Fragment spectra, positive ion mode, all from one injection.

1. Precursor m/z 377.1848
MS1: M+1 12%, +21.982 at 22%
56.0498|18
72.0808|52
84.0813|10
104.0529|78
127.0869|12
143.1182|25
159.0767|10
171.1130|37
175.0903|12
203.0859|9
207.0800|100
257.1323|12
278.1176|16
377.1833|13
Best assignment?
Likely formula C15H28N4O5S ([M+H]+, ion C15H29N4O5S+). Likely class: Polypeptides. Estimated probability 0.96. Observed at 260 s. Collision energy 30.
Annotated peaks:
  m/z 56.0498 C3H6N+
  m/z 72.0808 C4H10N+
  m/z 84.0813 C5H10N+
  m/z 104.0529 C4H10NS+
  m/z 127.0869 C6H11N2O+
  m/z 143.1182 C7H15N2O+
  m/z 159.0767 C6H11N2O3+
  m/z 171.1130 C8H15N2O2+
  m/z 175.0903 C7H15N2OS+
  m/z 203.0859 C8H15N2O2S+
  m/z 257.1323 C12H21N2O2S+
  m/z 278.1176 C10H20N3O4S+ loss of C5H9NO
  m/z 377.1833 precursor
Ranked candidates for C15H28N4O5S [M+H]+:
  CSCCC(NC(=O)C(C)NC(=O)C(N)C(C)C)C(=O)NCC(=O)O (in silico) (0.10)
  not listed (0.90)

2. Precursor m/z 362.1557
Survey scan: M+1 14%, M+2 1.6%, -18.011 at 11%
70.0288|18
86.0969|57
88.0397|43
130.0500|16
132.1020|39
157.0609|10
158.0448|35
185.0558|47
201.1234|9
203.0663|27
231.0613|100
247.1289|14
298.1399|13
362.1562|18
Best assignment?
Likely formula C14H23N3O8 ([M+H]+, ion C14H24N3O8+). Estimated probability 0.98. Observed at 272 s. Collision energy 30.
Annotated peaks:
  m/z 70.0288 C3H4NO+
  m/z 86.0969 C5H12N+
  m/z 88.0397 C3H6NO2+
  m/z 130.0500 C5H8NO3+
  m/z 132.1020 C6H14NO2+
  m/z 157.0609 C6H9N2O3+
  m/z 158.0448 C6H8NO4+
  m/z 185.0558 C7H9N2O4+
  m/z 201.1234 C9H17N2O3+
  m/z 203.0663 C7H11N2O5+
  m/z 231.0613 C8H11N2O6+
  m/z 247.1289 C10H19N2O5+
  m/z 298.1399 C13H20N3O5+ loss of CH2O2 + H2O
  m/z 362.1562 precursor
Ranked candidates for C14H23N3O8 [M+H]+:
  Asp-Asp-Ile, CCC(C)C(NC(=O)C(CC(=O)O)NC(=O)C(N)CC(=O)O)C(=O)O (0.12)
  Asp-Asp-Leu, CC(C)CC(NC(=O)C(CC(=O)O)NC(=O)C(N)CC(=O)O)C(=O)O (0.11)
  not listed (0.77)

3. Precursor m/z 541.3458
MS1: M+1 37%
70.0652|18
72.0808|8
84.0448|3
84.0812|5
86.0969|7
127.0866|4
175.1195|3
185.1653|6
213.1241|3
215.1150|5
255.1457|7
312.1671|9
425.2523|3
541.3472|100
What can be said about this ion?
Likely formula C24H44N8O6 ([M+H]+, ion C24H45N8O6+). Likely class: Polypeptides. Estimated probability 0.93. Observed at 271 s. Collision energy 30.
Annotated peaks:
  m/z 70.0652 C4H8N+
  m/z 72.0808 C4H10N+
  m/z 84.0448 C4H6NO+
  m/z 84.0812 C5H10N+
  m/z 86.0969 C5H12N+
  m/z 127.0866 C6H11N2O+
  m/z 175.1195 C6H15N4O2+
  m/z 185.1653 C10H21N2O+
  m/z 213.1241 C10H17N2O3+
  m/z 215.1150 C8H15N4O3+
  m/z 255.1457 C11H19N4O3+
  m/z 312.1671 C13H22N5O4+
  m/z 541.3472 precursor

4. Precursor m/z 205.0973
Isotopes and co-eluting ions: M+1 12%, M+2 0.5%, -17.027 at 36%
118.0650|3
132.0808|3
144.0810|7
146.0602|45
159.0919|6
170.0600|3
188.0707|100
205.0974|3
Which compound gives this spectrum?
C11H12N2O2, seen as [M+H]+. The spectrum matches Tryptophan, c12ccccc1[nH]cc2CC(N)C(=O)O (MSI level 2). Ambiguous: O=C(O)CNCc1c[nH]c2ccccc12 fits too. Observed at 274 s. Collision energy 30.
Annotated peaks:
  m/z 118.0650 C8H8N+ loss of C3H5NO2
  m/z 132.0808 C9H10N+ loss of C2H3NO2
  m/z 144.0810 C10H10N+ loss of CH3NO2
  m/z 146.0602 C9H8NO+ loss of C2H5NO
  m/z 159.0919 C10H11N2+ loss of CH2O2
  m/z 170.0600 C11H8NO+ loss of H2O + NH3
  m/z 188.0707 C11H10NO2+ loss of NH3
  m/z 205.0974 precursor

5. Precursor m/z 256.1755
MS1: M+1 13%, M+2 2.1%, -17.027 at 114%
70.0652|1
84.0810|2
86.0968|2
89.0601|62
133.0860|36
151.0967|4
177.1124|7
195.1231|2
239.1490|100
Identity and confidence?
C10H22O6, seen as [M+NH4]+; assigned to pentaethylene glycol, OCCOCCOCCOCCOCCO. Estimated probability 0.91. Observed at 275 s. Collision energy 30.
Annotated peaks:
  m/z 89.0601 C4H9O2+ from *CCOCCO
  m/z 133.0860 C6H13O3+ from *CCOCCOCCO
  m/z 177.1124 C8H17O4+ from *CCOCCOCCOCCO
  m/z 239.1490 C10H23O6+ loss of NH3
Ranked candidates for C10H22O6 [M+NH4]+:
  pentaethylene glycol, OCCOCCOCCOCCOCCO (0.91)
  not listed (0.09)

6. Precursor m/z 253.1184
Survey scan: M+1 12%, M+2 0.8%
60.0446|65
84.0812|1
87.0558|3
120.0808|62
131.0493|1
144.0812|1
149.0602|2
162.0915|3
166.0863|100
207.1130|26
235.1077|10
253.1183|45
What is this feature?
Formula C12H16N2O4, ion [M+H]+. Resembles Ser-phe (NC(CO)C(=O)NC(Cc1ccccc1)C(=O)O) but not peak for peak; possibly an isomer. Observed at 266 s. Collision energy 30.
Annotated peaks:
  m/z 60.0446 C2H6NO+
  m/z 84.0812 C5H10N+
  m/z 87.0558 C3H7N2O+
  m/z 120.0808 C8H10N+
  m/z 131.0493 C9H7O+
  m/z 144.0812 C10H10N+
  m/z 149.0602 C9H9O2+
  m/z 162.0915 C10H12NO+ loss of C2H5NO3
  m/z 166.0863 C9H12NO2+ loss of C3H5NO2
  m/z 207.1130 C11H15N2O2+ loss of CH2O2
  m/z 235.1077 C12H15N2O3+ loss of H2O
  m/z 253.1183 precursor

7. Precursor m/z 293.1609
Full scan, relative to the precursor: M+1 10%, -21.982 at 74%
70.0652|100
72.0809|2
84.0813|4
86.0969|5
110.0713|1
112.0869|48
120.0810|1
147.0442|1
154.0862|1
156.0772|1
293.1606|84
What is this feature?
Best ion formula, uncertain: C14H21N4O3+. Estimated probability 0.58. Observed at 271 s. Collision energy 30.
Annotated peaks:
  m/z 70.0652 C4H8N+
  m/z 84.0813 C5H10N+
  m/z 86.0969 C5H12N+
  m/z 112.0869 C5H10N3+
  m/z 293.1606 precursor

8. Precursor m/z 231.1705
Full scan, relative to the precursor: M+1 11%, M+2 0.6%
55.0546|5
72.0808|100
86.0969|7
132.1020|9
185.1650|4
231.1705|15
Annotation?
Likely formula C11H22N2O3 ([M+H]+, ion C11H23N2O3+). Estimated probability 1.00. Observed at 273 s. Collision energy 30.
Annotated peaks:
  m/z 55.0546 C4H7+
  m/z 72.0808 C4H10N+
  m/z 86.0969 C5H12N+
  m/z 132.1020 C6H14NO2+ loss of C5H9NO
  m/z 185.1650 C10H21N2O+ loss of CH2O2
  m/z 231.1705 precursor
Ranked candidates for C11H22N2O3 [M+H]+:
  Valylleucine, CC(C)CC(NC(=O)C(N)C(C)C)C(=O)O (0.08)
  ValylIsoleucine, CCC(C)C(NC(=O)C(N)C(C)C)C(=O)O (0.05)
  not listed (0.87)

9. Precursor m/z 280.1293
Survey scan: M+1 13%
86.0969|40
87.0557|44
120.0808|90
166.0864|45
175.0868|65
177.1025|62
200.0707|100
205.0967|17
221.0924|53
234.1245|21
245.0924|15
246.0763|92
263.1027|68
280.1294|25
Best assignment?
asparaginyl-phenylalanine, C13H17N3O4, [M+H]+, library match (level 2). SMILES NC(=O)CC(N)C(=O)NC(Cc1ccccc1)C(=O)O. Observed at 270 s. Collision energy 30.
Annotated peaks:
  m/z 86.0969 C5H12N+
  m/z 87.0557 C3H7N2O+
  m/z 120.0808 C8H10N+ phenylalanine immonium
  m/z 166.0864 C9H12NO2+ from *NC(Cc1ccccc1)C(=O)O
  m/z 175.0868 C10H11N2O+
  m/z 177.1025 C10H13N2O+
  m/z 200.0707 C12H10NO2+ loss of CH8N2O2
  m/z 221.0924 C11H13N2O3+ from *C(N)C(=O)NC(Cc1ccccc1)C(=O)O
  m/z 234.1245 C12H16N3O2+ loss of CH2O2
  m/z 245.0924 C13H13N2O3+ loss of H2O + NH3
  m/z 263.1027 C13H15N2O4+ loss of NH3
  m/z 280.1294 precursor

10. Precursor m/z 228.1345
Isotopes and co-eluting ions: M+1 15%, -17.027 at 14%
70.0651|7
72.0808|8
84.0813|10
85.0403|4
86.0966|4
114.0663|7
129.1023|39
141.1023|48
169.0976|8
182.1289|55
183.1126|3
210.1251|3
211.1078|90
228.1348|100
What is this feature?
Best ion formula, uncertain: C10H18N3O3+. Estimated probability 0.81. Observed at 265 s. Collision energy 30.
Annotated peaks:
  m/z 70.0651 C4H8N+
  m/z 72.0808 C4H10N+
  m/z 84.0813 C5H10N+
  m/z 85.0403 C3H5N2O+
  m/z 86.0966 C5H12N+
  m/z 114.0663 C4H8N3O+
  m/z 129.1023 C6H13N2O+ loss of C4H5NO2
  m/z 141.1023 C7H13N2O+ loss of C3H5NO2
  m/z 169.0976 C8H13N2O2+ loss of C2H5NO
  m/z 182.1289 C9H16N3O+ loss of CH2O2
  m/z 211.1078 C10H15N2O3+ loss of NH3
  m/z 228.1348 precursor

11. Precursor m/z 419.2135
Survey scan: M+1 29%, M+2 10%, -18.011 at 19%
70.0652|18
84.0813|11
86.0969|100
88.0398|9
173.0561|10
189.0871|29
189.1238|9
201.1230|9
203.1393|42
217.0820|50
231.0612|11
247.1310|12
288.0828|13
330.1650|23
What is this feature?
Likely formula C17H30N4O8 ([M+H]+, ion C17H31N4O8+). Estimated probability 0.92. Observed at 264 s. Collision energy 30.
Annotated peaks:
  m/z 70.0652 C4H8N+
  m/z 84.0813 C5H10N+
  m/z 86.0969 C5H12N+
  m/z 88.0398 C3H6NO2+
  m/z 173.0561 C6H9N2O4+
  m/z 189.0871 C7H13N2O4+
  m/z 189.1238 C8H17N2O3+
  m/z 201.1230 C9H17N2O3+
  m/z 203.1393 C9H19N2O3+
  m/z 217.0820 C8H13N2O5+
  m/z 231.0612 C8H11N2O6+
  m/z 288.0828 C10H14N3O7+

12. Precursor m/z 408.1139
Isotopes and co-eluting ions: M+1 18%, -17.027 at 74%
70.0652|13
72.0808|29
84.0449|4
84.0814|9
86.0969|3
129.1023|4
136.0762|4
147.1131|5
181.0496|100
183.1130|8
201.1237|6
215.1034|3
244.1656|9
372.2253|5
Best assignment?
Composition C15H22NO12+; not identified further. Estimated probability 0.94. Observed at 274 s. Collision energy 30.
Annotated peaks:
  m/z 181.0496 C9H9O4+

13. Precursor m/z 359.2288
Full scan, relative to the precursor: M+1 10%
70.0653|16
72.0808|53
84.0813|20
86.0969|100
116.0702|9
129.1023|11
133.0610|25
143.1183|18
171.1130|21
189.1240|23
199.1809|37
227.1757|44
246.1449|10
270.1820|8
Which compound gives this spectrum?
Likely formula C16H30N4O5 ([M+H]+, ion C16H31N4O5+). Estimated probability 0.94. Observed at 270 s. Collision energy 30.
Annotated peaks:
  m/z 70.0653 C4H8N+
  m/z 72.0808 C4H10N+
  m/z 84.0813 C5H10N+
  m/z 86.0969 C5H12N+
  m/z 116.0702 C5H10NO2+
  m/z 129.1023 C6H13N2O+
  m/z 133.0610 C4H9N2O3+
  m/z 143.1183 C7H15N2O+
  m/z 171.1130 C8H15N2O2+
  m/z 189.1240 C8H17N2O3+
  m/z 199.1809 C11H23N2O+
  m/z 227.1757 C12H23N2O2+
  m/z 246.1449 C10H20N3O4+
  m/z 270.1820 C13H24N3O3+ loss of C3H7NO2

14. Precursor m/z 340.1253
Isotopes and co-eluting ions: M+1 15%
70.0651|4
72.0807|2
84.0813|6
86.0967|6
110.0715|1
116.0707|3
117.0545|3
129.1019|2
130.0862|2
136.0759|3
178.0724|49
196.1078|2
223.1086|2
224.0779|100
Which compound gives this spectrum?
Likely formula C13H17N5O6 ([M+H]+, ion C13H18N5O6+). Estimated probability 0.99. Observed at 269 s. Collision energy 30.
Annotated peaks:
  m/z 84.0813 C5H10N+
  m/z 86.0967 C5H12N+
  m/z 178.0724 C7H8N5O+
  m/z 224.0779 C8H10N5O3+
Ranked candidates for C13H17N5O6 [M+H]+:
  CC(Nc1nc2c(ncn2C2CC(O)C(CO)O2)c(=O)[nH]1)C(=O)O (0.18)
  not listed (0.82)

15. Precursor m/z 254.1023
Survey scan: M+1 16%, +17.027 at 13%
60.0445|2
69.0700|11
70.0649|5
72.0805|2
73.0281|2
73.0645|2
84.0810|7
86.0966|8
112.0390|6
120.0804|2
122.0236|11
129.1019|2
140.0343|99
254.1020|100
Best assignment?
Likely formula C12H15NO5 ([M+H]+, ion C12H16NO5+). Estimated probability 0.92. Observed at 261 s. Collision energy 30.
Annotated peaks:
  m/z 69.0700 C5H9+
  m/z 70.0649 C4H8N+
  m/z 84.0810 C5H10N+
  m/z 86.0966 C5H12N+
  m/z 112.0390 C5H6NO2+
  m/z 122.0236 C6H4NO2+
  m/z 140.0343 C6H6NO3+
  m/z 254.1020 precursor

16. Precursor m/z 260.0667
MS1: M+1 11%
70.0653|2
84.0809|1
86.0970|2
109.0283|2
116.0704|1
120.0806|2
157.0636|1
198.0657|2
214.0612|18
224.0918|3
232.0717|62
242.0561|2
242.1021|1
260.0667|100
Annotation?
Likely formula C12H9N3O4 ([M+H]+, ion C12H10N3O4+). Estimated probability 0.82. Observed at 274 s. Collision energy 30.
Annotated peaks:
  m/z 214.0612 C11H8N3O2+ loss of CH2O2
  m/z 232.0717 C11H10N3O3+ loss of CO
  m/z 260.0667 precursor
Ranked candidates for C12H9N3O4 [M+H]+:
  6-(1,3-benzodioxol-5-ylamino)pyrazine-2-carboxylic acid, O=C(O)c1cncc(Nc2ccc3c(c2)OCO3)n1 (0.18)
  not listed (0.82)

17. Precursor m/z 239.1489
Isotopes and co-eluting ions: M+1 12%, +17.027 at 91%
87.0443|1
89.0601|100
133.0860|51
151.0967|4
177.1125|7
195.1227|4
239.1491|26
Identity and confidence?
Composition C10H23O6+; not identified further. Estimated probability 1.00. Observed at 275 s. Collision energy 30.
Annotated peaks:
  m/z 89.0601 C4H9O2+
  m/z 133.0860 C6H13O3+
  m/z 151.0967 C6H15O4+ loss of C4H8O2
  m/z 177.1125 C8H17O4+ loss of C2H6O2
  m/z 239.1491 precursor

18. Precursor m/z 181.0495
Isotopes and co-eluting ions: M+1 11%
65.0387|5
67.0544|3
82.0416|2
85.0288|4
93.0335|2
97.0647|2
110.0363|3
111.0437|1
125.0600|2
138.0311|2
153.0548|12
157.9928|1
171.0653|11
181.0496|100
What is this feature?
Composition C9H9O4+; not identified further. Likely class: Benzene and substituted derivatives. Estimated probability 1.00. Observed at 275 s. Collision energy 30.
Annotated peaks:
  m/z 65.0387 C5H5+
  m/z 67.0544 C5H7+
  m/z 85.0288 C4H5O2+ loss of C5H4O2
  m/z 93.0335 C6H5O+ loss of C3H4O3
  m/z 97.0647 C6H9O+ loss of C3O3
  m/z 110.0363 C6H6O2+•
  m/z 111.0437 C6H7O2+ loss of C3H2O2
  m/z 125.0600 C7H9O2+ loss of C2O2
  m/z 138.0311 C7H6O3+•
  m/z 153.0548 C8H9O3+ loss of CO
  m/z 181.0496 precursor

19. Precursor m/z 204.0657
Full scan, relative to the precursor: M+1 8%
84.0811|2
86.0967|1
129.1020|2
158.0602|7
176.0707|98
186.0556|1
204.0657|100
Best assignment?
Likely formula C11H9NO3 ([M+H]+, ion C11H10NO3+). Estimated probability 0.97. Observed at 263 s. Collision energy 30.
Annotated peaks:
  m/z 158.0602 C10H8NO+ loss of CH2O2
  m/z 176.0707 C10H10NO2+ loss of CO
  m/z 204.0657 precursor

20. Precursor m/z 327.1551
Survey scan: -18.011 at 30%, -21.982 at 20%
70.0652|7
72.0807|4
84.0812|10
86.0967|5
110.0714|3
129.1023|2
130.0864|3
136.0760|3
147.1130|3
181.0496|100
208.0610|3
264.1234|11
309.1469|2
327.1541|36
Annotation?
Likely formula C15H22N2O6 ([M+H]+, ion C15H23N2O6+). Estimated probability 0.80. Observed at 268 s. Collision energy 30.
Annotated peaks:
  m/z 70.0652 C4H8N+
  m/z 84.0812 C5H10N+
  m/z 86.0967 C5H12N+
  m/z 181.0496 C9H9O4+
  m/z 264.1234 C14H18NO4+ loss of CH5NO2
  m/z 327.1541 precursor

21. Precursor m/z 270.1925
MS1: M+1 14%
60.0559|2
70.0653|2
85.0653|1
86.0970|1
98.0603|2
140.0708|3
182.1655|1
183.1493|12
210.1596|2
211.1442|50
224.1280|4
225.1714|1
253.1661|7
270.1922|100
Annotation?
Likely formula C12H23N5O2 ([M+H]+, ion C12H24N5O2+). Estimated probability 0.96. Observed at 262 s. Collision energy 30.
Annotated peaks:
  m/z 140.0708 C7H10NO2+
  m/z 183.1493 C10H19N2O+ loss of C2H5N3O
  m/z 211.1442 C11H19N2O2+ loss of CH5N3
  m/z 253.1661 C12H21N4O2+ loss of NH3
  m/z 270.1922 precursor
Ranked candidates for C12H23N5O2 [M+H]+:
  cyclo(L-Leu-Arg), CC(C)CC1NC(=O)C(CCCNC(=N)N)NC1=O (0.44)
  CCC(C)C1NC(=O)C(CCCNC(=N)N)NC1=O (in silico) (0.07)
  not listed (0.49)

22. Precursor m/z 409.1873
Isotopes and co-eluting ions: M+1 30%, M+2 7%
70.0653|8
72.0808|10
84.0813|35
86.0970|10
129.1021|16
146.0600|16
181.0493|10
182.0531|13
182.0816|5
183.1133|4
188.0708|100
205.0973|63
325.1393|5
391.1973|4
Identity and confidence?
Composition C22H25N4O4+; not identified further. Estimated probability 0.95. Observed at 274 s. Collision energy 30.
Annotated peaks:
  m/z 70.0653 C4H8N+
  m/z 72.0808 C4H10N+
  m/z 84.0813 C5H10N+
  m/z 86.0970 C5H12N+
  m/z 129.1021 C6H13N2O+
  m/z 146.0600 C9H8NO+
  m/z 181.0493 C9H9O4+
  m/z 182.0816 C9H12NO3+
  m/z 183.1133 C9H15N2O2+
  m/z 188.0708 C11H10NO2+
  m/z 205.0973 C11H13N2O2+

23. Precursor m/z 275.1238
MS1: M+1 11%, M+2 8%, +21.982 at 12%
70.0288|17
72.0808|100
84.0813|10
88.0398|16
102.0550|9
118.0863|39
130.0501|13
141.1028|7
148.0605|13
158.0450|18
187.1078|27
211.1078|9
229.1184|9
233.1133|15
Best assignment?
Likely formula C11H18N2O6 ([M+H]+, ion C11H19N2O6+). Estimated probability 0.97. Observed at 265 s. Collision energy 30.
Annotated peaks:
  m/z 70.0288 C3H4NO+
  m/z 72.0808 C4H10N+
  m/z 84.0813 C5H10N+
  m/z 88.0398 C3H6NO2+
  m/z 102.0550 C4H8NO2+
  m/z 118.0863 C5H12NO2+
  m/z 130.0501 C5H8NO3+
  m/z 141.1028 C7H13N2O+
  m/z 148.0605 C5H10NO4+
  m/z 158.0450 C6H8NO4+
  m/z 187.1078 C8H15N2O3+ loss of C3H4O3
  m/z 211.1078 C10H15N2O3+ loss of CH2O2 + H2O
  m/z 229.1184 C10H17N2O4+ loss of CH2O2
  m/z 233.1133 C9H17N2O5+ loss of C2H2O

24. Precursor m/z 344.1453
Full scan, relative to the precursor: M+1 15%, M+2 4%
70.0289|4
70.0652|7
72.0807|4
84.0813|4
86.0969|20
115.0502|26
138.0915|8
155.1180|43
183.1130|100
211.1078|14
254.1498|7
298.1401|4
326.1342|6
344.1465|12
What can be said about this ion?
Composition C14H22N3O7+; not identified further. Another ion of the same compound would help confirm this. Estimated probability 0.98. Observed at 269 s. Collision energy 30.
Annotated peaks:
  m/z 70.0652 C4H8N+
  m/z 72.0807 C4H10N+
  m/z 84.0813 C5H10N+
  m/z 86.0969 C5H12N+
  m/z 115.0502 C4H7N2O2+
  m/z 138.0915 C8H12NO+
  m/z 155.1180 C8H15N2O+
  m/z 183.1130 C9H15N2O2+
  m/z 211.1078 C10H15N2O3+
  m/z 254.1498 C12H20N3O3+ loss of C2H2O4
  m/z 326.1342 C14H20N3O6+ loss of H2O
  m/z 344.1465 precursor

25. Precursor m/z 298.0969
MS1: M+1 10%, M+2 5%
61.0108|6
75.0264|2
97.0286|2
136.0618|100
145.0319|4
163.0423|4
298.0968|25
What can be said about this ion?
Putatively 5'-methylthioadenosine (C11H15N5O3S, [M+H]+): CSCC1OC(n2cnc3c(N)ncnc32)C(O)C1O Stereochemistry is not determined. Observed at 268 s. Collision energy 30.
Annotated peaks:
  m/z 61.0108 C2H5S+
  m/z 75.0264 C3H7S+
  m/z 97.0286 C5H5O2+
  m/z 136.0618 C5H6N5+ protonated adenine
  m/z 145.0319 C6H9O2S+
  m/z 163.0423 C6H11O3S+ from *C1OC(CSC)C(O)C1O
  m/z 298.0968 precursor

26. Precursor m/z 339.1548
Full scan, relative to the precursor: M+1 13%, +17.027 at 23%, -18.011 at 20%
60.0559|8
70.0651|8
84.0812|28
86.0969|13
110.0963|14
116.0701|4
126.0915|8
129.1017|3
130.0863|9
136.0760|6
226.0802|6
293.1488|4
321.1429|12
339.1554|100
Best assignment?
Best ion formula, uncertain: C16H23N2O6+. Another ion of the same compound would help confirm this. Estimated probability 0.70. Observed at 270 s. Collision energy 30.
Annotated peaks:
  m/z 70.0651 C4H8N+
  m/z 84.0812 C5H10N+
  m/z 86.0969 C5H12N+
  m/z 110.0963 C7H12N+
  m/z 116.0701 C5H10NO2+
  m/z 126.0915 C7H12NO+
  m/z 129.1017 C6H13N2O+
  m/z 130.0863 C6H12NO2+
  m/z 136.0760 C8H10NO+
  m/z 339.1554 precursor

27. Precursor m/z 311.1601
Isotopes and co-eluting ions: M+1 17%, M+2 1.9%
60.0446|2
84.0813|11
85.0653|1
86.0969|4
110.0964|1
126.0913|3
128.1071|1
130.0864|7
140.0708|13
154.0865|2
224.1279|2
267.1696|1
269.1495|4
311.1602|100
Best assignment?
Likely formula C15H22N2O5 ([M+H]+, ion C15H23N2O5+). Likely class: Carboxylic acids and derivatives. Estimated probability 0.98. Observed at 273 s. Collision energy 30.
Annotated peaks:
  m/z 60.0446 C2H6NO+
  m/z 84.0813 C5H10N+
  m/z 85.0653 C5H9O+
  m/z 86.0969 C5H12N+
  m/z 110.0964 C7H12N+
  m/z 126.0913 C7H12NO+
  m/z 128.1071 C7H14NO+
  m/z 130.0864 C6H12NO2+
  m/z 140.0708 C7H10NO2+
  m/z 154.0865 C8H12NO2+
  m/z 224.1279 C12H18NO3+ loss of C3H5NO2
  m/z 269.1495 C13H21N2O4+ loss of C2H2O
  m/z 311.1602 precursor
Ranked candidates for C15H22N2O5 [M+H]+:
  COc1cn(CCCCC(NC(C)=O)C(=O)O)c(C)cc1=O (in silico) (0.07)
  CCc1c(O)c(=O)ccn1CCCCC(NC(C)=O)C(=O)O (in silico) (0.03)
  not listed (0.90)

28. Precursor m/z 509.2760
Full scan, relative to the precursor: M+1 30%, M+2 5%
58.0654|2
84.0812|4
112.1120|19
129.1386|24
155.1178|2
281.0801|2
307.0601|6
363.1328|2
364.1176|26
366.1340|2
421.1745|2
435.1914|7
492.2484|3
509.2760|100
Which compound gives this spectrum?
Likely formula C28H36N4O5 ([M+H]+, ion C28H37N4O5+). Estimated probability 0.98. Observed at 277 s. Collision energy 30.
Annotated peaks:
  m/z 58.0654 C3H8N+
  m/z 84.0812 C5H10N+
  m/z 112.1120 C7H14N+
  m/z 129.1386 C7H17N2+
  m/z 155.1178 C8H15N2O+
  m/z 307.0601 C18H11O5+
  m/z 364.1176 C21H18NO5+
  m/z 366.1340 C21H20NO5+
  m/z 435.1914 C25H27N2O5+ loss of C3H10N2
  m/z 492.2484 C28H34N3O5+ loss of NH3
  m/z 509.2760 precursor

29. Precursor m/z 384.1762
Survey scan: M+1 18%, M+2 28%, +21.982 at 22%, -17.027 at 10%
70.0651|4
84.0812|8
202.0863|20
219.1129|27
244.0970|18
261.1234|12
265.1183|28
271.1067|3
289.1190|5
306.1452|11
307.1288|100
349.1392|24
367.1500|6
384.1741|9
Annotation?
Composition C17H26N3O7+; not identified further. Estimated probability 0.94. Observed at 276 s. Collision energy 30.
Annotated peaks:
  m/z 84.0812 C5H10N+
  m/z 202.0863 C12H12NO2+
  m/z 219.1129 C12H15N2O2+
  m/z 244.0970 C14H14NO3+
  m/z 261.1234 C14H17N2O3+
  m/z 265.1183 C13H17N2O4+
  m/z 289.1190 C15H17N2O4+ loss of C2H9NO3
  m/z 306.1452 C15H20N3O4+ loss of C2H6O3
  m/z 307.1288 C15H19N2O5+ loss of C2H7NO2
  m/z 349.1392 C17H21N2O6+ loss of H2O + NH3
  m/z 367.1500 C17H23N2O7+ loss of NH3
  m/z 384.1741 precursor

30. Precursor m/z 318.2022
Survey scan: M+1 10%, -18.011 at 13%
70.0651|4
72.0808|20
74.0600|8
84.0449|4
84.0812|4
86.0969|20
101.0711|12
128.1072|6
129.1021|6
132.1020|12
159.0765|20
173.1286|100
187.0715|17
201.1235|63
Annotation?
Likely formula C14H27N3O5 ([M+H]+, ion C14H28N3O5+). Estimated probability 0.98. Observed at 276 s. Collision energy 30.
Annotated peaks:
  m/z 70.0651 C4H8N+
  m/z 72.0808 C4H10N+
  m/z 74.0600 C3H8NO+
  m/z 84.0812 C5H10N+
  m/z 86.0969 C5H12N+
  m/z 101.0711 C4H9N2O+
  m/z 128.1072 C7H14NO+
  m/z 129.1021 C6H13N2O+
  m/z 132.1020 C6H14NO2+
  m/z 159.0765 C6H11N2O3+
  m/z 173.1286 C8H17N2O2+
  m/z 187.0715 C7H11N2O4+
  m/z 201.1235 C9H17N2O3+
Ranked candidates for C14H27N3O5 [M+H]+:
  Thr-Val-Val, CC(C)C(NC(=O)C(NC(=O)C(N)C(C)O)C(C)C)C(=O)O (0.15)
  Ser-Leu-Val, CC(C)CC(NC(=O)C(N)CO)C(=O)NC(C(=O)O)C(C)C (0.03)
  not listed (0.82)

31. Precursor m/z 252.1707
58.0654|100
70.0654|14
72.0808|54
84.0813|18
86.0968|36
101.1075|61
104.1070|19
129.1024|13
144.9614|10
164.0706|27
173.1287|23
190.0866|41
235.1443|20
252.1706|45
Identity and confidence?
Likely formula C13H21N3O2 ([M+H]+, ion C13H22N3O2+). Estimated probability 0.95. Observed at 271 s. Collision energy 30.
Annotated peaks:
  m/z 58.0654 C3H8N+
  m/z 70.0654 C4H8N+
  m/z 72.0808 C4H10N+
  m/z 84.0813 C5H10N+
  m/z 86.0968 C5H12N+
  m/z 101.1075 C5H13N2+
  m/z 104.1070 C5H14NO+
  m/z 129.1024 C6H13N2O+
  m/z 164.0706 C9H10NO2+ loss of C4H12N2
  m/z 173.1287 C8H17N2O2+ loss of C5H5N
  m/z 235.1443 C13H19N2O2+ loss of NH3
  m/z 252.1706 precursor

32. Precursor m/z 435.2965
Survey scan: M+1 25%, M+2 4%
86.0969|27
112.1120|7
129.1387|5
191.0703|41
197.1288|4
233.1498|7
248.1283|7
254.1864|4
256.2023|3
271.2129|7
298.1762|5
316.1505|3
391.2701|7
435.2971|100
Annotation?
Best ion formula, uncertain: C23H39N4O4+. Estimated probability 0.74. Observed at 266 s. Collision energy 30.
Annotated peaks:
  m/z 86.0969 C5H12N+
  m/z 112.1120 C7H14N+
  m/z 129.1387 C7H17N2+
  m/z 191.0703 C11H11O3+
  m/z 197.1288 C10H17N2O2+
  m/z 233.1498 C10H21N2O4+
  m/z 248.1283 C14H18NO3+
  m/z 254.1864 C13H24N3O2+
  m/z 256.2023 C13H26N3O2+
  m/z 271.2129 C13H27N4O2+
  m/z 298.1762 C14H24N3O4+
  m/z 391.2701 C21H35N4O3+ loss of C2H4O
  m/z 435.2971 precursor

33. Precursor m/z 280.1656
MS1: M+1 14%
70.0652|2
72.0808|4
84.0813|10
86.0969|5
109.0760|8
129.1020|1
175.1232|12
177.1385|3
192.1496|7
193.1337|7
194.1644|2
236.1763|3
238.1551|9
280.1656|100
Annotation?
Likely formula C14H21N3O3 ([M+H]+, ion C14H22N3O3+). Estimated probability 0.84. Observed at 266 s. Collision energy 30.
Annotated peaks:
  m/z 70.0652 C4H8N+
  m/z 72.0808 C4H10N+
  m/z 84.0813 C5H10N+
  m/z 86.0969 C5H12N+
  m/z 109.0760 C6H9N2+
  m/z 129.1020 C6H13N2O+
  m/z 175.1232 C11H15N2+
  m/z 177.1385 C11H17N2+
  m/z 192.1496 C11H18N3+ loss of C3H4O3
  m/z 193.1337 C11H17N2O+ loss of C3H5NO2
  m/z 236.1763 C13H22N3O+ loss of CO2
  m/z 238.1551 C12H20N3O2+ loss of C2H2O
  m/z 280.1656 precursor

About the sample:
MS platform: Thermo Q Exactive Orbitrap
Preparation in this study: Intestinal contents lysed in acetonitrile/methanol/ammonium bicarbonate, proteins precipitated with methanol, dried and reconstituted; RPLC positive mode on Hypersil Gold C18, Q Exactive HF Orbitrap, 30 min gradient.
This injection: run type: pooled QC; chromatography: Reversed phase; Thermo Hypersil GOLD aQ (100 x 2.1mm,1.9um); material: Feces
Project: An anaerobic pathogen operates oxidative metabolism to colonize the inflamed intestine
